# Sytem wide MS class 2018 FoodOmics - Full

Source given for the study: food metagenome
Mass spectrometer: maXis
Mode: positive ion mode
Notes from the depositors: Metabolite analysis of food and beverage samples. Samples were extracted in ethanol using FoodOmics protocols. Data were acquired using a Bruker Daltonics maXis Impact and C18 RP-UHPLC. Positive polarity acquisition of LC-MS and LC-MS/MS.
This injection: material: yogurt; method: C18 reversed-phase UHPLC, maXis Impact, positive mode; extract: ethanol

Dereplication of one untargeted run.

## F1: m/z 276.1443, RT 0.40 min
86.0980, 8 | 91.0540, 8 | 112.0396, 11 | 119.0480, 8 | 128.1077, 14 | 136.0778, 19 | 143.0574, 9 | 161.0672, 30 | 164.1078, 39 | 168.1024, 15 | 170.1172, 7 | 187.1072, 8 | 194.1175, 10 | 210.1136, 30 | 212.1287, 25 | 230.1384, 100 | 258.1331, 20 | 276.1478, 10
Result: Composition C12H22NO6+; not identified further. Class: Carboxylic acids and derivatives.
Fragment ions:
  91.0540 C7H7+
  112.0396 C5H6NO2+
  128.1077 C7H14NO+
  164.1078 C10H14NO+
  168.1024 C9H14NO2+
  170.1172 C9H16NO2+
  194.1175 C11H16NO2+ (loss of CH6O4)
  212.1287 C11H18NO3+ (loss of CH2O2 + H2O)
  230.1384 C11H20NO4+ (loss of CH2O2)
  258.1331 C12H20NO5+ (loss of H2O)
Candidates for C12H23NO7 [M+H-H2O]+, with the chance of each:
  CC(C)CC(NCC(=O)C(O)C(O)C(O)CO)C(=O)O (0.17)
  CC(C)CC(NC(C=O)C(O)C(O)C(O)CO)C(=O)O (0.16)
  none of these (0.67)

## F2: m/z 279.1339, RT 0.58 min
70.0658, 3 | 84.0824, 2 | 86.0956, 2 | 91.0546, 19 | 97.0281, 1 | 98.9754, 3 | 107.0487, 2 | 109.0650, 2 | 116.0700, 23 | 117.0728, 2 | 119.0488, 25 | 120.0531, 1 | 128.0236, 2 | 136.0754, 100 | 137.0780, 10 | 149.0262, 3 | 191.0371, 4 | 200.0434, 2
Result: Formula C14H18N2O4, ion [M+H]+. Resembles tyrosyl-proline (NC(Cc1ccc(O)cc1)C(=O)N1CCCC1C(=O)O) but not peak for peak; possibly an isomer. Belongs to Organic acids and derivatives > Carboxylic acids and derivatives.
Fragment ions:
  70.0658 C4H8N+
  91.0546 C7H7+
  116.0700 C5H10NO2+
  119.0488 C8H7O+
  136.0754 C8H10NO+

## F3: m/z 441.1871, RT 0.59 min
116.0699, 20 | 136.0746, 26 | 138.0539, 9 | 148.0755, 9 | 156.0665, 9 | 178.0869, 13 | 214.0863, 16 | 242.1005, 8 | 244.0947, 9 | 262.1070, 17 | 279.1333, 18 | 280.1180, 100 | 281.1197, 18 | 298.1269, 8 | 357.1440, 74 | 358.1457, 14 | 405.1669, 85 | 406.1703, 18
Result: Likely formula C20H28N2O9 ([M+H]+, ion C20H29N2O9+). Class: Carboxylic acids and derivatives.
Fragment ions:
  116.0699 C5H10NO2+
  148.0755 C9H10NO+
  156.0665 C7H10NO3+
  178.0869 C10H12NO2+
  214.0863 C13H12NO2+
  262.1070 C14H16NO4+
  279.1333 C14H19N2O4+
  280.1180 C14H18NO5+
  357.1440 C19H21N2O5+ (loss of CH8O4)
  405.1669 C20H25N2O7+ (loss of 2 H2O)
Candidates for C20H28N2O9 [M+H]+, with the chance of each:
  O=C(CNC(Cc1ccc(O)cc1)C(=O)N1CCCC1C(=O)O)C(O)C(O)C(O)CO (in silico) (0.07)
  O=C(O)C1CCCN1C(=O)C(Cc1ccc(O)cc1)NCC1(O)OC(CO)C(O)C1O (in silico) (0.06)
  none of these (0.87)

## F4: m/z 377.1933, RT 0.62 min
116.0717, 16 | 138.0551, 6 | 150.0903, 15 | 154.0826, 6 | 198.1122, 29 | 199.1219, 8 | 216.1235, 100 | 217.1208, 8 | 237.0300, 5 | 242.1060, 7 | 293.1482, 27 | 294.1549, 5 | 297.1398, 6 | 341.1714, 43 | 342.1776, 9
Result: Likely formula C16H28N2O8 ([M+H]+, ion C16H29N2O8+). Class: Carboxylic acids and derivatives.
Fragment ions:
  138.0551 C7H8NO2+
  198.1122 C10H16NO3+
  216.1235 C10H18NO4+
  294.1549 C12H24NO7+ (loss of C4H5NO)
  341.1714 C16H25N2O6+ (loss of 2 H2O)
Candidates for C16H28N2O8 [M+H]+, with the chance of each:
  CC(C)C(NCC(=O)C(O)C(O)C(O)CO)C(=O)N1CCCC1C(=O)O (in silico) (0.14)
  none of these (0.86)

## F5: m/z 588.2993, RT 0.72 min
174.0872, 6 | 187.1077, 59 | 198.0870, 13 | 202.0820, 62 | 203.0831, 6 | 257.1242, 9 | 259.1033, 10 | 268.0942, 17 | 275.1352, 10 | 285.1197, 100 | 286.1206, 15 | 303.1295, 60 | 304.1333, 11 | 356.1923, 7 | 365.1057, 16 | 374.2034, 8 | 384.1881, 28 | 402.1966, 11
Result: Likely formula C24H41N7O10 ([M+H]+, ion C24H42N7O10+). Class: Carboxylic acids and derivatives.
Fragment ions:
  174.0872 C6H12N3O3+
  187.1077 C8H15N2O3+
  198.0870 C8H12N3O3+
  202.0820 C7H12N3O4+
  257.1242 C10H17N4O4+
  268.0942 C12H10N7O+
  275.1352 C10H19N4O5+
  285.1197 C11H17N4O5+
  365.1057 C10H17N6O9+
  384.1881 C16H26N5O6+

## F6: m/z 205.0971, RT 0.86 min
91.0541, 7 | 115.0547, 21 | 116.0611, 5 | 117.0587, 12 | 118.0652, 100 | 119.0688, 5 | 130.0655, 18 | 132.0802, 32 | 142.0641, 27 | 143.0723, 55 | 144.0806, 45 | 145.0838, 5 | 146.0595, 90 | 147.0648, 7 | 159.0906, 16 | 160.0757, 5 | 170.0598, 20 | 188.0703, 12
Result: Neutral formula C11H12N2O2 ([M+H]+); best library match Tryptophan, SMILES NC(Cc1c[nH]c2ccccc12)C(=O)O. (Organoheterocyclic compounds > Indoles and derivatives).
Fragment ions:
  91.0541 C7H7+
  115.0547 C9H7+ (loss of C2H6N2O2)
  118.0652 C8H8N+ (piece *c1c[nH]c2ccccc12)
  130.0655 C9H8N+ indolylmethyl (quinolinium)
  132.0802 C9H10N+ (piece *Cc1c[nH]c2ccccc12)
  143.0723 C10H9N+•
  144.0806 C10H10N+ (loss of CH3NO2)
  146.0595 C9H8NO+ (loss of C2H5NO)
  170.0598 C11H8NO+ (loss of H2O + NH3)
  188.0703 C11H10NO2+ (loss of NH3)

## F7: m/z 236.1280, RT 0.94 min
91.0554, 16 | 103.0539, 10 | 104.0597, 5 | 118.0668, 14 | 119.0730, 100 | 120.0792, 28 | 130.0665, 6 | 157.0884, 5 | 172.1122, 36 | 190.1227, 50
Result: Likely formula C13H17NO3 ([M+H]+, ion C13H18NO3+). Class: Carboxylic acids and derivatives.
Fragment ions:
  103.0539 C8H7+
  119.0730 C8H9N+•
  172.1122 C12H14N+ (loss of CH2O2 + H2O)
  190.1227 C12H16NO+ (loss of CH2O2)
Candidates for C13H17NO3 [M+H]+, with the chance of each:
  CC(=O)C(C)NC(Cc1ccccc1)C(=O)O (in silico) (0.19)
  none of these (0.81)

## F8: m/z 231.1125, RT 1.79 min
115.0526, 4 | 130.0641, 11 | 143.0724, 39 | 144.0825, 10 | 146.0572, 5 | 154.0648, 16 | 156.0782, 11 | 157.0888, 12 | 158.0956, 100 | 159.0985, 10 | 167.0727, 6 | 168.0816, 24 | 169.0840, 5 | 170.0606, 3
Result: Level 2: Tetrahydroharman-3-carboxylic acid | C13H14N2O2 | [M+H]+ | CC1NC(C(=O)O)Cc2c1[nH]c1ccccc21. Belongs to Alkaloids and derivatives / Harmala alkaloids.
Fragment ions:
  143.0724 C10H9N+•
  154.0648 C11H8N+ (loss of C2H7NO2)
  157.0888 C11H11N+•
  158.0956 C11H12N+ (loss of C2H3NO2)
  168.0816 C12H10N+ (loss of CH5NO2)

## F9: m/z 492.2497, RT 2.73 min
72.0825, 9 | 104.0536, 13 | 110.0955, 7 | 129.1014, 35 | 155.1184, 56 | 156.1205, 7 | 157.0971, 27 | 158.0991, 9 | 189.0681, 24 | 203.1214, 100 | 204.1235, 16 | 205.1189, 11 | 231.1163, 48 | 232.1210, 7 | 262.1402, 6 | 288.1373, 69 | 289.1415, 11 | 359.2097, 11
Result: Likely formula C20H37N5O7S ([M+H]+, ion C20H38N5O7S+). Class: Polypeptides.
Fragment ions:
  104.0536 C4H10NS+
  110.0955 C7H12N+
  129.1014 C6H13N2O+
  155.1184 C8H15N2O+
  157.0971 C7H13N2O2+
  203.1214 C9H19N2OS+
  205.1189 C8H17N2O4+
  262.1402 C10H20N3O5+
  288.1373 C12H22N3O3S+
Candidates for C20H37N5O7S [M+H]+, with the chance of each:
  CSCCC(NC(=O)C(N)C(C)C)C(=O)NCC(=O)NC(C(=O)NC(CO)C(=O)O)C(C)C (in silico) (0.15)
  none of these (0.85)

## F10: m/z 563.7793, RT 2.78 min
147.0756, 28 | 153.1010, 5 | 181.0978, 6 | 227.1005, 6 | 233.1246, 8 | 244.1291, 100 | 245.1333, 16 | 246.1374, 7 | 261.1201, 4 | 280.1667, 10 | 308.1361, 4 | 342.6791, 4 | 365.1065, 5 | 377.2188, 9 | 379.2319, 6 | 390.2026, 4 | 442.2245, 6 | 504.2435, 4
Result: No confident match or formula.

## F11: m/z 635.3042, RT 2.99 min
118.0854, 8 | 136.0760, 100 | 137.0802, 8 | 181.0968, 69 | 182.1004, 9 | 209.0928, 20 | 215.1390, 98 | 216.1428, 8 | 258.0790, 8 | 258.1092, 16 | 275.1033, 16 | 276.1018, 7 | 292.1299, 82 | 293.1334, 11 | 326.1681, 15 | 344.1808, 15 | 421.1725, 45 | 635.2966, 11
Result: Likely formula C29H42N6O10 ([M+H]+, ion C29H43N6O10+). Class: Carboxylic acids and derivatives.
Fragment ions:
  118.0854 C5H12NO2+
  136.0760 C8H10NO+
  181.0968 C9H13N2O2+
  209.0928 C10H13N2O3+
  215.1390 C10H19N2O3+
  258.1092 C10H16N3O5+
  276.1018 C18H14NO2+
  292.1299 C14H18N3O4+
  344.1808 C15H26N3O6+
  421.1725 C19H25N4O7+
  635.2966 C29H43N6O10+ precursor
Candidates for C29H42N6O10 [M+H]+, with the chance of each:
  CC(C)C(NC(=O)C1CCCN1C(=O)C(CCC(=O)O)NC(=O)C(CCC(N)=O)NC(=O)C(N)Cc1ccc(O)cc1)C(=O)O (in silico) (0.23)
  none of these (0.77)

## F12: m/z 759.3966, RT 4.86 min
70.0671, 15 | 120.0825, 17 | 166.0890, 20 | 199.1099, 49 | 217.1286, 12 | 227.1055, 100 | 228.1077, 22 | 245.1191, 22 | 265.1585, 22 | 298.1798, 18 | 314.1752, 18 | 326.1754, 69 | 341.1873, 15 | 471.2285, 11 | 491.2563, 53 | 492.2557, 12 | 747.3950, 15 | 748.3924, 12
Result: C41H50F3N8O3+ fits the precursor and fragments; [M+H]+ of C41H49F3N8O3. Structure not assigned.
Fragment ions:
  120.0825 C5H11FNO+
  199.1099 C7H12FN6+
  245.1191 C13H14FN4+

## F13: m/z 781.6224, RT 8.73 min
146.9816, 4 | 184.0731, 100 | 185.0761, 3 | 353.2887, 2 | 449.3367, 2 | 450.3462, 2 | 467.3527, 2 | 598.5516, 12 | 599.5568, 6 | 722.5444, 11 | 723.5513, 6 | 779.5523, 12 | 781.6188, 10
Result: Composition C43H87N2NaO6P+; not identified further. Class: Sphingolipids.
Fragment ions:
  598.5516 C38H73NNaO2+
  722.5444 C40H78NNaO6P+ (loss of C3H9N)
  781.6188 C43H87N2NaO6P+ precursor

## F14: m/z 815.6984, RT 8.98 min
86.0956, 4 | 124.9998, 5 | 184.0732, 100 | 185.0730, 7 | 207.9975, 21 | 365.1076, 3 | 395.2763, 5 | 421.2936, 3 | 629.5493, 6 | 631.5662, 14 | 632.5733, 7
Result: Lipid: SM 42:1;O2 (C47H95N2O6P, [M+H]+). Sum composition; the individual chains are not resolved.
Fragment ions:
  124.9998 C2H6O4P+
  184.0732 C5H15NO4P+
  632.5733 C37H79NO4P+

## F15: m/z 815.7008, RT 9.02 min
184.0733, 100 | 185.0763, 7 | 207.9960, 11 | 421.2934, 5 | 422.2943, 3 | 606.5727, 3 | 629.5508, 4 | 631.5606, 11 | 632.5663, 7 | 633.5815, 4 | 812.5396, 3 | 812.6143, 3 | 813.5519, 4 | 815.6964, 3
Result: Level 3: SM 42:1;O2 | C47H95N2O6P | [M+H]+.
Fragment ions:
  184.0733 C5H15NO4P+
  815.6964 C47H96N2O6P+ precursor

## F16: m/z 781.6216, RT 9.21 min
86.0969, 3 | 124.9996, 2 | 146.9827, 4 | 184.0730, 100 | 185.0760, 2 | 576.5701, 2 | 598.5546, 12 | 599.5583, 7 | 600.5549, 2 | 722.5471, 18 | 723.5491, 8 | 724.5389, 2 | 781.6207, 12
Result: Composition C43H87N2NaO6P+; not identified further. Class: Sphingolipids.
Fragment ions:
  722.5471 C40H78NNaO6P+ (loss of C3H9N)
  781.6207 C43H87N2NaO6P+ precursor

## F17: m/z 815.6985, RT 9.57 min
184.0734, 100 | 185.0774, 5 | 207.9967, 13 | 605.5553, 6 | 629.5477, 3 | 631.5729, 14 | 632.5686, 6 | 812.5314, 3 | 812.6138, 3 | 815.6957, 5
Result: [M+H]+ of SM 42:1;O2, C47H95N2O6P (rule-based lipid annotation).
Fragment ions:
  184.0734 C5H15NO4P+
  815.6957 C47H96N2O6P+ precursor

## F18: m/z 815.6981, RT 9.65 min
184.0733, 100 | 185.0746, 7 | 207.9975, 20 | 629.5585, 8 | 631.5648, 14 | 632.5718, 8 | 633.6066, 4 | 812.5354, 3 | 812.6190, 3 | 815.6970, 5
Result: Lipid: SM 42:1;O2 (C47H95N2O6P, [M+H]+).
Fragment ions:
  184.0733 C5H15NO4P+
  632.5718 C37H79NO4P+
  815.6970 C47H96N2O6P+ precursor

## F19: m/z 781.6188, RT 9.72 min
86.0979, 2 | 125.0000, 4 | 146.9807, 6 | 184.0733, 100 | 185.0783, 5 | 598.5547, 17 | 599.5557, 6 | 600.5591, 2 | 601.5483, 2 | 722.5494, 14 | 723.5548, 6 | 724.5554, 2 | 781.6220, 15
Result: Composition C43H87N2NaO6P+; not identified further. Class: Sphingolipids.

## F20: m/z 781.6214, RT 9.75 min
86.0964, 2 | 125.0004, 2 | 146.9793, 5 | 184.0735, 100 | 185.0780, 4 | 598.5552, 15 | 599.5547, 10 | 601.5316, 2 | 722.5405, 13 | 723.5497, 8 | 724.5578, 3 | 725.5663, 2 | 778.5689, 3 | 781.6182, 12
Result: Composition C43H87N2NaO6P+; not identified further. Class: Sphingolipids.

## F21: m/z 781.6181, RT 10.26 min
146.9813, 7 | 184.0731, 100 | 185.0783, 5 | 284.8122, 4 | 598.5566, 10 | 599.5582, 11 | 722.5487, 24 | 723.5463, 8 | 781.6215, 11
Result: Composition C43H87N2NaO6P+; not identified further. Class: Sphingolipids.
Fragment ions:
  146.9813 C2H5NaO4P+
  598.5566 C40H72NO2+
  722.5487 C40H78NNaO6P+ (loss of C3H9N)
  781.6215 C43H87N2NaO6P+ precursor

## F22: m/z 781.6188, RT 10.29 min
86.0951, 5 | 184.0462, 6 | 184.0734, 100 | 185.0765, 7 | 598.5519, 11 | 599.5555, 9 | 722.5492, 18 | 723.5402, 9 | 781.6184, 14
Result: Composition C43H87N2NaO6P+; not identified further. Class: Sphingolipids.
Fragment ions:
  598.5519 C38H73NNaO2+
  723.5402 C39H77N2NaO6P+ (loss of C4H10)
  781.6184 C43H87N2NaO6P+ precursor
